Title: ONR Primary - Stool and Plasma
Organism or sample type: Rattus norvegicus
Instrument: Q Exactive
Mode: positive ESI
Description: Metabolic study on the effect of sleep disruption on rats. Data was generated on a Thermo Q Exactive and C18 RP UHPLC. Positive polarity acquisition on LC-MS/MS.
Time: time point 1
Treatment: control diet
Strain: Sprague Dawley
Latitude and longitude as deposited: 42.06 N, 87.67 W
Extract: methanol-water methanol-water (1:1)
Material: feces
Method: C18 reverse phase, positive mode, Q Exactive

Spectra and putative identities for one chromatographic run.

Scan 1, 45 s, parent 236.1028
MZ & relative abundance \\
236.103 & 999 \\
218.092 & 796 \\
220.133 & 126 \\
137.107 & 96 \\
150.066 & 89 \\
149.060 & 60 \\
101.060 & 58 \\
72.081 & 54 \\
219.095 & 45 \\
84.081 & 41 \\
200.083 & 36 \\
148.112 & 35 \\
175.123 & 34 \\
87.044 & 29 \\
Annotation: Ion C11H14N3O3+, likely [M+H]+ of C11H13N3O3; structure open. Estimated probability 0.84.
Chance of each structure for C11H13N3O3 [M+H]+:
4-[(2-oxo-1,3-dihydrobenzimidazol-5-yl)amino]butanoic acid, O=C(O)CCCNc1ccc2[nH]c(=O)[nH]c2c1, p=0.37
none of these, p=0.63
Peak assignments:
72.081 C4H10N+ (loss of C7H4N2O3)
84.081 C5H10N+ (loss of C6H4N2O3)
101.060 C5H9O2+ (loss of C6H5N3O)
137.107 C8H13N2+ (loss of C3HNO3)
148.112 C10H14N+ (loss of CN2O3)
149.060 C9H9O2+ (loss of C2H5N3O)
150.066 C7H8N3O+ (loss of C4H6O2)
200.083 C11H10N3O+ (loss of 2 H2O)
218.092 C11H12N3O2+ (loss of H2O)
236.103 C11H14N3O3+ (precursor)

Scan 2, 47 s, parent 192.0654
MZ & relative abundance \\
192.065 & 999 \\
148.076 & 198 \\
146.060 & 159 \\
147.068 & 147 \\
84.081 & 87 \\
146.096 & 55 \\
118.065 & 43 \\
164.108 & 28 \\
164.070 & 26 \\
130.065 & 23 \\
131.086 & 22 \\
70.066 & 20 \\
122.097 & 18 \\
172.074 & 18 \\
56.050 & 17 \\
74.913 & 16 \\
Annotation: Ion C10H10NO3+, likely [M+H]+ of C10H9NO3; structure open. Estimated probability 0.92.
Peak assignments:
56.050 C3H6N+ (loss of C7H4O3)
118.065 C8H8N+ (loss of C2H2O3)
130.065 C9H8N+ (loss of CH2O3)
146.060 C9H8NO+ (loss of CH2O2)
147.068 C9H9NO+•
148.076 C9H10NO+ (loss of CO2)
164.070 C9H10NO2+ (loss of CO)
192.065 C10H10NO3+ (precursor)

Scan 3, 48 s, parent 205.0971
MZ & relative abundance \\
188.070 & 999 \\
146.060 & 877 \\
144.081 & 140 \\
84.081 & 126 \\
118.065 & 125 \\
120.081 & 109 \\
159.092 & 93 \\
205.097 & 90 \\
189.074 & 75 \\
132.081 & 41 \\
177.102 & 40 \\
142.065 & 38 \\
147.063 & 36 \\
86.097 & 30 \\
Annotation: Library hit: Tryptophan; C11H12N2O2; [M+H]+; NC(Cc1c[nH]c2ccccc12)C(=O)O. Alternative with the same formula: O=C(O)CNCc1c[nH]c2ccccc12.
Peak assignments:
118.065 C8H8N+ (loss of C3H5NO2)
132.081 C9H10N+ (loss of C2H3NO2)
142.065 C10H8N+ (loss of CH5NO2)
144.081 C10H10N+ (loss of CH3NO2)
146.060 C9H8NO+ (loss of C2H5NO)
159.092 C10H11N2+ (loss of CH2O2)
188.070 C11H10NO2+ (loss of NH3)
205.097 C11H13N2O2+ (precursor)

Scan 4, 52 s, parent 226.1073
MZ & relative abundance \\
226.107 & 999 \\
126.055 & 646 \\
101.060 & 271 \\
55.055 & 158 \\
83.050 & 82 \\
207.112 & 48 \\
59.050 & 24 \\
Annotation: Ion C11H16NO4+, likely [M+H]+ of C11H15NO4; structure open. Estimated probability 0.94.
Chance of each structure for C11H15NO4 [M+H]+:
5-(3-hydroxy-2-methyl-4-oxo-1-pyridinyl)pentanoic acid, Cc1c(O)c(=O)ccn1CCCCC(=O)O, p=0.17
Cc1cc(O)cc(=O)n1CCCCC(=O)O (in silico), p=0.06
none of these, p=0.77
Peak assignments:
55.055 C4H7+ (loss of C7H9NO4)
83.050 C5H7O+ (loss of C6H9NO3)
101.060 C5H9O2+ (loss of C6H7NO2)
126.055 C6H8NO2+ (loss of C5H8O2)
226.107 C11H16NO4+ (precursor)

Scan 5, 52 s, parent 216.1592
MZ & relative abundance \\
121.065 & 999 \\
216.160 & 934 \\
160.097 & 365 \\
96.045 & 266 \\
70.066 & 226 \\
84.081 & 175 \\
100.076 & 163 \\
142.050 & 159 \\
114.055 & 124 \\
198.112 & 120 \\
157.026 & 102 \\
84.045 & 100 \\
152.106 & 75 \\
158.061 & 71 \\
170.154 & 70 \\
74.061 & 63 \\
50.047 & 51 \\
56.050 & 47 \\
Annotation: Ion C11H22NO3+, likely [M+H]+ of C11H21NO3; structure open. Estimated probability 0.83.
Chance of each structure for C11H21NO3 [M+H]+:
CC(=O)CC(C)NC(CC(C)C)C(=O)O, p=0.08
CCC=CCCCNC(C(=O)O)C(C)O, p=0.05
CCC(C)C(NC(C)CC(C)=O)C(=O)O, p=0.03
none of these, p=0.84
Peak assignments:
56.050 C3H6N+ (loss of C8H16O3)
70.066 C4H8N+ (loss of C7H14O3)
74.061 C3H8NO+ (loss of C8H14O2)
84.045 C4H6NO+ (loss of C7H16O2)
84.081 C5H10N+ (loss of C6H12O3)
96.045 C5H6NO+ (loss of C6H16O2)
100.076 C5H10NO+ (loss of C6H12O2)
114.055 C5H8NO2+ (loss of C6H14O)
121.065 C8H9O+ (loss of C3H13NO2)
160.097 C7H14NO3+ (loss of C4H8)
170.154 C10H20NO+ (loss of CH2O2)
216.160 C11H22NO3+ (precursor)

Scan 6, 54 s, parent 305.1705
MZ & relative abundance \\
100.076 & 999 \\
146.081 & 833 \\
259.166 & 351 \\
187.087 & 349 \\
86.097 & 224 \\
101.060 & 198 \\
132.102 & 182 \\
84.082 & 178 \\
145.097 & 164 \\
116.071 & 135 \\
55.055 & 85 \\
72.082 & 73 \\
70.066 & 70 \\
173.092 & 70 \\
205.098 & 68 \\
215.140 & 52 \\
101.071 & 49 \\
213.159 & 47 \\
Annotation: Ion C13H25N2O6+, likely [M+H]+ of C13H24N2O6; structure open. Class: Carboxylic acids and derivatives. Estimated probability 0.97.
Chance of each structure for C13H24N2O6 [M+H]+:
CCC(C)C(NC(=O)C(NC(C)C(=O)O)C(C)O)C(=O)O (in silico), p=0.05
CCC(C)C(NC(=O)C(C)NC(C(=O)O)C(C)O)C(=O)O (in silico), p=0.05
none of these, p=0.90
Peak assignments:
55.055 C4H7+
70.066 C4H8N+
72.082 C4H10N+
84.082 C5H10N+
86.097 C5H12N+
100.076 C5H10NO+
101.060 C5H9O2+
101.071 C4H9N2O+
116.071 C5H10NO2+ (loss of C8H15NO4)
132.102 C6H14NO2+ (loss of C7H11NO4)
145.097 C6H13N2O2+ (loss of C7H12O4)
146.081 C6H12NO3+ (loss of C7H13NO3)
173.092 C7H13N2O3+ (loss of C6H12O3)
187.087 C11H11N2O+ (loss of C2H14O5)
205.098 C11H13N2O2+ (loss of C2H12O4)
215.140 C10H19N2O3+ (loss of C3H6O3)
259.166 C12H23N2O4+ (loss of CH2O2)

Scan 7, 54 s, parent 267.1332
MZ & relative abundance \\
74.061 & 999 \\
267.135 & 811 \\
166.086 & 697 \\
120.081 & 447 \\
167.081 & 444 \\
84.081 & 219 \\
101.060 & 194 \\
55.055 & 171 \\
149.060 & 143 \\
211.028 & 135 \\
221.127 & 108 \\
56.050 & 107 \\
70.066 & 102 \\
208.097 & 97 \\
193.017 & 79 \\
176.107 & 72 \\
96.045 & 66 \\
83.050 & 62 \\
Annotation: Tentative: H-Thr-Phe-OH (C13H18N2O4, [M+H]+), OC(=O)C(Cc1ccccc1)NC(=O)C(N)C(C)O, or a close isomer. (Organic acids and derivatives > Carboxylic acids and derivatives).
Peak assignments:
56.050 C3H6N+
70.066 C4H8N+ (loss of C9H11NO4)
74.061 C3H8NO+ (loss of C10H11NO3)
84.081 C5H10N+ (loss of C8H9NO4)
96.045 C5H6NO+ (loss of C8H13NO3)
120.081 C8H10N+ (loss of C5H9NO4)
149.060 C9H9O2+ (loss of C4H10N2O2)
166.086 C9H12NO2+ (loss of C4H7NO2)
267.135 C13H19N2O4+ (precursor)

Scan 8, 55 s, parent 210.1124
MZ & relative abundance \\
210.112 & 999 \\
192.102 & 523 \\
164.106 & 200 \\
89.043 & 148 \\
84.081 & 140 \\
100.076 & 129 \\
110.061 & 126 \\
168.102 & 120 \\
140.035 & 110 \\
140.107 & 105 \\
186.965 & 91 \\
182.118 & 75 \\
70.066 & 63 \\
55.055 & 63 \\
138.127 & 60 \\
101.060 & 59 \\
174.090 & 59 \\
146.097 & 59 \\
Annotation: Ion formula C11H16NO3+; adduct and structure open. Estimated probability 0.94.
Peak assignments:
55.055 C4H7+ (loss of C7H9NO3)
70.066 C4H8N+ (loss of C7H8O3)
84.081 C5H10N+ (loss of C6H6O3)
100.076 C5H10NO+ (loss of C6H6O2)
101.060 C5H9O2+ (loss of C6H7NO)
110.061 C6H8NO+ (loss of C5H8O2)
138.127 C9H16N+ (loss of C2O3)
140.035 C6H6NO3+ (loss of C5H10)
140.107 C8H14NO+ (loss of C3H2O2)
146.097 C10H12N+ (loss of CH2O2 + H2O)
164.106 C10H14NO+ (loss of CH2O2)
168.102 C9H14NO2+ (loss of C2H2O)
182.118 C10H16NO2+ (loss of CO)
192.102 C11H14NO2+ (loss of H2O)
210.112 C11H16NO3+ (precursor)

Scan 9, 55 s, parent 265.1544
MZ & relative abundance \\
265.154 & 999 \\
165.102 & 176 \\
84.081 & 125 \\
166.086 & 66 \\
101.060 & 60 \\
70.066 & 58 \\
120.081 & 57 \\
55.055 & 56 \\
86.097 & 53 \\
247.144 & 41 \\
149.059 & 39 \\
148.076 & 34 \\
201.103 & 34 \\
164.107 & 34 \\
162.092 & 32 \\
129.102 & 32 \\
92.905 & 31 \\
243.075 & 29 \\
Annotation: Ion formula C14H21N2O3+; adduct and structure open. Estimated probability 0.99.
Peak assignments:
55.055 C4H7+
70.066 C4H8N+ (loss of C10H13NO3)
84.081 C5H10N+ (loss of C9H11NO3)
86.097 C5H12N+ (loss of C9H9NO3)
101.060 C5H9O2+ (loss of C9H12N2O)
120.081 C8H10N+ (loss of C6H11NO3)
129.102 C6H13N2O+ (loss of C8H8O2)
148.076 C9H10NO+ (loss of C5H11NO2)
149.059 C9H9O2+ (loss of C5H12N2O)
162.092 C10H12NO+ (loss of C4H9NO2)
164.107 C10H14NO+ (loss of C4H7NO2)
165.102 C9H13N2O+ (loss of C5H8O2)
166.086 C9H12NO2+ (loss of C5H9NO)
201.103 C12H13N2O+ (loss of C2H8O2)
247.144 C14H19N2O2+ (loss of H2O)
265.154 C14H21N2O3+ (precursor)

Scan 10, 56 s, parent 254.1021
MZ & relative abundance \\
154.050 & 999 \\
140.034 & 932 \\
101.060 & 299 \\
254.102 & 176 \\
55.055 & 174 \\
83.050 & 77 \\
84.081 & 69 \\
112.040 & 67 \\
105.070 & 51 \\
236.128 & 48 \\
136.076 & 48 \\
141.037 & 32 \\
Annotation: Ion formula C12H16NO5+; adduct and structure open. Estimated probability 0.99.
Peak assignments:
55.055 C4H7+ (loss of C8H9NO5)
83.050 C5H7O+ (loss of C7H9NO4)
84.081 C5H10N+ (loss of C7H6O5)
101.060 C5H9O2+ (loss of C7H7NO3)
105.070 C8H9+ (loss of C4H7NO5)
112.040 C5H6NO2+ (loss of C7H10O3)
136.076 C8H10NO+ (loss of C4H6O4)
140.034 C6H6NO3+ (loss of C6H10O2)
154.050 C7H8NO3+ (loss of C5H8O2)
254.102 C12H16NO5+ (precursor)

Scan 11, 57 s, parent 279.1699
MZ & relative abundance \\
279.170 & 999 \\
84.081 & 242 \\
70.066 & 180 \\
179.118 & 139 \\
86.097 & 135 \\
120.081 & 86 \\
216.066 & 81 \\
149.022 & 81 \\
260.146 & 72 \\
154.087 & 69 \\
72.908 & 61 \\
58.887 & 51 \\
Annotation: Ion formula C15H23N2O3+; adduct and structure open. Estimated probability 0.92.
Chance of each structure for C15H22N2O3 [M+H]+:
H-Leu-Phe-OH, CC(C)CC(N)C(=O)NC(Cc1ccccc1)C(=O)O, p=0.23
none of these, p=0.77
Peak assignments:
70.066 C4H8N+
84.081 C5H10N+ (loss of C10H13NO3)
86.097 C5H12N+ (loss of C10H11NO3)
120.081 C8H10N+ (loss of C7H13NO3)
154.087 C8H12NO2+ (loss of C7H11NO)
179.118 C10H15N2O+ (loss of C5H8O2)
279.170 C15H23N2O3+ (precursor)

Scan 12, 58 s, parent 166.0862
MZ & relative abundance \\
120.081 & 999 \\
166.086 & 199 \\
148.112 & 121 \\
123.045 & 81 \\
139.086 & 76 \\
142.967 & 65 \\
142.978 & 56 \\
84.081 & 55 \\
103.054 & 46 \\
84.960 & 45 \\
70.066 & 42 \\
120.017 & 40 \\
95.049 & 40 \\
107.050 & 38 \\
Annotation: Ion formula C9H12NO2+; adduct and structure open. Estimated probability 1.00.
Chance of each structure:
Cinnamic acid, O=C(O)C=Cc1ccccc1 as [M+NH4]+, p=0.23
Phenylalanine, NC(Cc1ccccc1)C(=O)O as [M+H]+, p=0.09
none of these, p=0.68
Peak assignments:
70.066 C4H8N+ (loss of C5H4O2)
84.081 C5H10N+ (loss of C4H2O2)
103.054 C8H7+ (loss of CH5NO2)
120.081 C8H10N+ (loss of CH2O2)
123.045 C7H7O2+ (loss of C2H5N)
166.086 C9H12NO2+ (precursor)
